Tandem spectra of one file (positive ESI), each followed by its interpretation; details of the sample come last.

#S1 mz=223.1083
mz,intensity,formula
120.081,940,C8H10N+ (C3H5NO3 lost)
121.085,215,
141.958,70,
149.022,49,
166.087,999,C9H12NO2+ (C2H3NO lost)
177.103,268,C10H13N2O+ (CH2O2 lost)
212.016,48,
223.110,190,C11H15N2O3+ (precursor)
Annotation?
Tentative: Glycyl-L-phenylalanine (C11H14N2O3, [M+H]+), NCC(=O)NC(Cc1ccccc1)C(=O)O, or a close isomer. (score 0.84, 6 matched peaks). tR 2.0 min.

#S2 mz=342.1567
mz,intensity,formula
110.072,999,C5H8N3+
138.070,112,
146.061,57,C9H8NO+ (C8H12N4O2 lost)
148.992,62,
156.074,75,
157.075,54,
164.934,58,
185.007,62,
188.071,99,C11H10NO2+ (C6H10N4O lost)
195.090,156,C10H13NO3+•
229.881,49,
242.859,62,
254.887,68,
259.085,54,
272.962,84,
282.948,47,
283.272,73,
296.138,60,
299.959,44,
300.786,50,
306.005,44,
313.203,86,
317.159,62,
322.215,50,
324.144,130,
325.142,65,
331.224,63,
342.159,601,C17H20N5O3+ (precursor)
What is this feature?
The ion is C17H20N5O3+. tR 1.6 min.

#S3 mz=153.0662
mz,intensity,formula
92.900,51,
97.066,141,C6H9O+ (CN2O lost)
108.068,97,C6H8N2+•
110.061,179,C6H8NO+ (HNCO lost)
111.074,70,
116.930,61,
135.121,90,
137.102,116,
153.067,999,C7H9N2O2+ (precursor)
Identity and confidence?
Likely formula C7H8N2O2 ([M+H]+, ion C7H9N2O2+). tR 0.8 min.
Chance of each structure for C7H8N2O2 [M+H]+: N1-Methyl-2-pyridone-5-carboxamide, Cn1cc(C(N)=O)ccc1=O (33%); something else (67%)

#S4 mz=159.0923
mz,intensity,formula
88.968,37,
90.948,42,
98.974,16,
98.986,18,
99.042,24,
112.113,52,
113.059,16,
113.966,41,
115.054,45,C9H7+ (CH4N2 lost)
117.059,69,
123.969,14,
125.003,27,
128.947,39,
130.067,122,
130.160,24,
131.107,26,
131.974,17,
132.081,299,C9H10N+ (HCN lost)
133.082,19,
135.036,21,
139.966,26,
141.092,25,
141.960,21,
142.065,78,C10H8N+ (NH3 lost)
143.059,13,
150.980,19,
159.092,999,C10H11N2+ (precursor)
Annotation?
Likely formula C10H10N2 ([M+H]+, ion C10H11N2+). tR 2.0 min.
Chance of each structure for C10H10N2 [M+H]+: 1,5-Naphthalenediamine, Nc1cccc2c(N)cccc12 (26%); something else (74%)

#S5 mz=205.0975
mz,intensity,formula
84.960,100,
118.066,46,C8H8N+ (C3H5NO2 lost)
143.076,41,
144.080,95,
146.062,267,
159.093,46,
170.058,51,
181.044,47,
188.071,999,C11H10NO2+ (NH3 lost)
189.075,85,
205.100,74,C11H13N2O2+ (precursor)
Annotation?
[M+H]+ of Tryptophan (C11H12N2O2); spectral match. NC(Cc1c[nH]c2ccccc12)C(=O)O Alternative with the same formula: O=C(O)CNCc1c[nH]c2ccccc12. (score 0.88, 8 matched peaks). tR 1.3 min.

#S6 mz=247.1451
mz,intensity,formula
84.920,55,
118.066,165,C8H8N+ (C6H11NO2 lost)
119.069,64,
120.964,55,
136.930,72,
139.976,89,
143.071,112,
144.959,64,
146.062,634,
146.994,91,
151.005,81,
159.970,64,
161.016,95,
162.008,91,
167.917,76,
172.997,59,
176.979,87,
181.007,53,
187.975,64,
188.070,999,C11H10NO2+ (C3H9N lost)
190.079,64,
192.134,87,
193.124,104,
201.132,57,
211.059,110,
213.048,93,
222.997,85,
223.993,55,
Annotation?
The ion is C14H19N2O2+. tR 1.7 min.

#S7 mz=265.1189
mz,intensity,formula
84.044,138,C4H6NO+ (C9H11NO3 lost)
91.054,93,C7H7+ benzyl/tropylium
129.066,182,C5H9N2O2+ (C8H8O2 lost)
130.050,999,C5H8NO3+ (C8H9NO lost)
131.054,65,
136.076,105,C8H10NO+ (C5H7NO3 lost)
147.076,134,C5H11N2O3+ (C8H6O lost)
248.093,66,C13H14NO4+ (NH3 lost)
265.120,103,C13H17N2O4+ (precursor)
Which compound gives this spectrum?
Level 2: Phenylacetylglutamine | C13H16N2O4 | [M+H]+ | NC(=O)CCC(NC(=O)Cc1ccccc1)C(=O)O. tR 2.5 min.

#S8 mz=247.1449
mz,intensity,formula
84.960,162,
85.028,192,C4H5O2+ (C10H14N2 lost)
108.052,68,
115.052,98,
118.066,230,
120.966,62,
124.086,53,
130.945,57,
132.972,57,
141.956,80,
143.073,68,
143.994,62,
144.081,118,C10H10N+ (C4H9NO2 lost)
146.059,645,
156.976,66,
159.968,69,
164.058,55,
170.060,123,C11H8NO+ (C3H11NO lost)
181.036,68,
181.083,59,
188.071,999,C11H10NO2+ (C3H9N lost)
189.078,224,
191.035,96,
194.023,75,
205.906,64,
207.055,59,
218.090,66,
220.040,78,
Best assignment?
The ion is C14H19N2O2+. tR 2.1 min.

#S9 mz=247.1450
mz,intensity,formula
85.029,135,C4H5O2+ (C10H14N2 lost)
118.067,73,
144.082,78,
146.060,298,C9H8NO+ (C5H11NO lost)
188.071,999,C11H10NO2+ (C3H9N lost)
247.145,188,C14H19N2O2+ (precursor)
Identity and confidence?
The ion is C14H19N2O2+. Likely class: Carboxylic acids and derivatives. tR 2.2 min.

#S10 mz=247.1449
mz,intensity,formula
118.065,117,C8H8N+ (C6H11NO2 lost)
144.083,85,
146.060,373,C9H8NO+ (C5H11NO lost)
188.071,999,C11H10NO2+ (C3H9N lost)
189.074,182,
247.144,182,C14H19N2O2+ (precursor)
What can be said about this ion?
The ion is C14H19N2O2+. tR 2.3 min.

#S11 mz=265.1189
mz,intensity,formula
84.045,99,C4H6NO+ (C9H11NO3 lost)
91.055,101,C7H7+ benzyl/tropylium
129.067,92,C5H9N2O2+ (C8H8O2 lost)
130.050,999,C5H8NO3+ (C8H9NO lost)
131.053,76,
136.075,116,C8H10NO+ (C5H7NO3 lost)
147.076,130,C5H11N2O3+ (C8H6O lost)
247.108,42,C13H15N2O3+ (H2O lost)
248.092,58,C13H14NO4+ (NH3 lost)
265.116,85,C13H17N2O4+ (precursor)
What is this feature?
[M+H]+, C13H16N2O4, NC(=O)CCC(NC(=O)Cc1ccccc1)C(=O)O, Phenylacetylglutamine [level 2]. tR 2.5 min.

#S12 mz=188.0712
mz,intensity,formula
84.960,107,
86.102,35,
88.949,46,
93.942,43,
97.970,60,
115.054,41,C9H7+ (C2H3NO2 lost)
117.060,37,
117.956,47,
118.065,110,C8H8N+ (C3H2O2 lost)
118.935,35,
128.990,66,
129.074,44,
133.973,39,
141.957,95,
143.076,65,
144.004,56,
144.081,79,C10H10N+ (CO2 lost)
145.946,44,
146.061,599,C9H8NO+ (C2H2O lost)
146.974,38,
146.996,35,
147.064,60,
160.077,43,C10H10NO+ (CO lost)
160.978,46,
163.966,43,
170.060,44,C11H8NO+ (H2O lost)
181.952,119,
188.072,999,C11H10NO2+ (precursor)
What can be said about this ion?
The ion is C11H10NO2+. tR 1.4 min.

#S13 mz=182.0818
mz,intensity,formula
79.052,41,
97.972,45,
119.050,73,C8H7O+ (CH5NO2 lost)
123.046,334,
136.076,999,C8H10NO+ (CH2O2 lost)
141.958,59,
147.042,151,
165.055,661,C9H9O3+ (NH3 lost)
166.095,49,
182.083,382,C9H12NO3+ (precursor)
Best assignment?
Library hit: Tyrosine; C9H11NO3; [M+H]+; NC(Cc1ccc(O)cc1)C(=O)O. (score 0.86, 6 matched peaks). tR 0.4 min.

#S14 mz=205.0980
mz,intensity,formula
84.960,92,
118.064,40,
144.080,69,C10H10N+ (CH3NO2 lost)
146.061,304,C9H8NO+ (C2H5NO lost)
159.092,56,C10H11N2+ (CH2O2 lost)
188.072,999,C11H10NO2+ (NH3 lost)
189.073,127,
205.098,75,C11H13N2O2+ (precursor)
Best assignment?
C11H12N2O2, [M+H]+: Tryptophan or an isomer (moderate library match). NC(Cc1c[nH]c2ccccc12)C(=O)O The isomer O=C(O)CNCc1c[nH]c2ccccc12 fits about as well. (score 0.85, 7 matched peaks). tR 1.3 min.

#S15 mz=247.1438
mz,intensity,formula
77.971,68,
118.074,83,
128.985,83,
131.087,91,C10H11+ (C4H8N2O2 lost)
132.941,61,
139.003,81,
141.957,76,
145.088,106,
146.062,141,
150.876,111,
150.979,58,
160.928,86,
162.931,61,
163.978,83,
164.118,86,
164.977,106,
170.088,50,
188.071,999,C11H10NO2+ (C3H9N lost)
188.107,131,C12H14NO+ (C2H5NO lost)
189.075,209,
221.979,96,
225.032,50,
245.288,48,
247.143,164,C14H19N2O2+ (precursor)
What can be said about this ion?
The ion is C14H19N2O2+. tR 1.7 min.

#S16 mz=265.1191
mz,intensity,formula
84.045,194,C4H6NO+ (C9H11NO3 lost)
91.055,79,C7H7+ benzyl/tropylium
101.074,47,
129.067,111,C5H9N2O2+ (C8H8O2 lost)
130.050,999,C5H8NO3+ (C8H9NO lost)
131.050,58,C9H7O+ (C4H10N2O3 lost)
136.075,68,C8H10NO+ (C5H7NO3 lost)
147.076,159,
247.104,52,
265.123,68,
What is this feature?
[M+H]+ of Phenylacetylglutamine (C13H16N2O4); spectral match. NC(=O)CCC(NC(=O)Cc1ccccc1)C(=O)O. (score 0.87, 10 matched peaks). tR 2.5 min.

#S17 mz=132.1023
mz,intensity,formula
86.097,999,C5H12N+ (CH2O2 lost)
90.056,96,C3H8NO2+ (C3H6 lost)
132.102,375,C6H14NO2+ (precursor)
Identity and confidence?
Likely formula C6H13NO2 ([M+H]+, ion C6H14NO2+). Likely class: Carboxylic acids and derivatives. tR 0.3 min.
Chance of each structure for C6H13NO2 [M+H]+: 2-(propylamino)propanoic acid, CCCNC(C)C(=O)O (10%); Leucine, CC(C)CC(N)C(=O)O (9%); something else (81%)

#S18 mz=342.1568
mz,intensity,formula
83.060,52,C4H7N2+
85.106,50,
93.046,85,C5H5N2+
105.041,34,
105.070,38,C8H9+
110.072,549,C5H8N3+
138.066,104,C6H8N3O+
139.070,34,
163.077,44,C10H11O2+ (C7H9N5O lost)
192.862,30,
200.003,31,
204.914,30,
205.110,64,C10H13N4O+ (C7H7NO2 lost)
211.013,41,
211.989,42,
230.991,38,
252.957,45,
255.034,42,
273.066,47,
296.162,72,
299.048,52,
300.911,44,
304.239,31,
319.008,45,
324.153,41,
325.147,41,
326.152,39,
342.157,999,C17H20N5O3+ (precursor)
What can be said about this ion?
The ion is C17H20N5O3+. tR 1.6 min.

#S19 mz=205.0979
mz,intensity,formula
118.065,117,C8H8N+ (C3H5NO2 lost)
143.071,65,
144.080,90,C10H10N+ (CH3NO2 lost)
146.060,402,C9H8NO+ (C2H5NO lost)
147.064,45,
159.092,86,C10H11N2+ (CH2O2 lost)
188.071,999,C11H10NO2+ (NH3 lost)
189.074,87,
205.098,100,C11H13N2O2+ (precursor)
What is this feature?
[M+H]+, C11H12N2O2, NC(Cc1c[nH]c2ccccc12)C(=O)O, Tryptophan [level 2] The spectrum does not separate it from O=C(O)CNCc1c[nH]c2ccccc12. Class: Organoheterocyclic compounds > Indoles and derivatives. tR 1.7 min.

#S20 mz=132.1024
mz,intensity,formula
86.097,999,C5H12N+ (CH2O2 lost)
90.055,48,C3H8NO2+ (C3H6 lost)
132.103,338,C6H14NO2+ (precursor)
Annotation?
Likely formula C6H13NO2 ([M+H]+, ion C6H14NO2+). Likely class: Carboxylic acids and derivatives. tR 0.3 min.
Chance of each structure for C6H13NO2 [M+H]+: 2-(propylamino)propanoic acid, CCCNC(C)C(=O)O (10%); Leucine, CC(C)CC(N)C(=O)O (9%); something else (81%)

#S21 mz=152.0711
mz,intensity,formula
82.012,85,
89.023,109,
93.033,120,C6H5O+ (C2H5NO lost)
97.047,94,
108.044,100,C6H6NO+ (C2H4O lost)
110.059,291,C6H8NO+ (C2H2O lost)
119.020,112,
132.939,65,
136.039,112,C7H6NO2+ (CH4 lost)
152.070,999,C8H10NO2+ (precursor)
What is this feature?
Likely formula C8H9NO2 ([M+H]+, ion C8H10NO2+). tR 0.7 min.
Chance of each structure for C8H9NO2 [M+H]+: Acetaminophen, CC(=O)Nc1ccc(O)cc1 (31%); 3-Acetamidophenol, CC(=O)Nc1cccc(O)c1 (11%); N-[(E)-2-(furan-3-yl)ethenyl]acetamide, CC(=O)NC=Cc1ccoc1 (4%); something else (54%)

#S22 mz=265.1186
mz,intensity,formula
84.045,157,C4H6NO+ (C9H11NO3 lost)
91.054,88,C7H7+ benzyl/tropylium
129.067,168,
130.049,999,C5H8NO3+ (C8H9NO lost)
131.053,58,
136.076,165,C8H10NO+ (C5H7NO3 lost)
147.077,250,C5H11N2O3+ (C8H6O lost)
247.112,47,
265.118,148,C13H17N2O4+ (precursor)
Which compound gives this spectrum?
[M+H]+ of C13H16N2O4: Phenylacetylglutamine, NC(=O)CCC(NC(=O)Cc1ccccc1)C(=O)O. tR 2.2 min.
Chance of each structure for C13H16N2O4 [M+H]+: Phenylacetylglutamine, NC(=O)CCC(NC(=O)Cc1ccccc1)C(=O)O (92%); something else (8%)

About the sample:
Source: Homo sapiens
MS platform: maXis 4G
Study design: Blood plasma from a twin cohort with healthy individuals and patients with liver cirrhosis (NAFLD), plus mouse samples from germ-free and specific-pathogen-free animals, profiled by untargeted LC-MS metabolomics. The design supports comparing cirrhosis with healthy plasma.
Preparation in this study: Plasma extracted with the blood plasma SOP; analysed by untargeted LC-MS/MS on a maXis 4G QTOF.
Material: blood plasma
Clinical group: healthy
Study: Nobel twin study blood plasma
Tags: blood, serum, twins, NAFLD, Cirrhosis
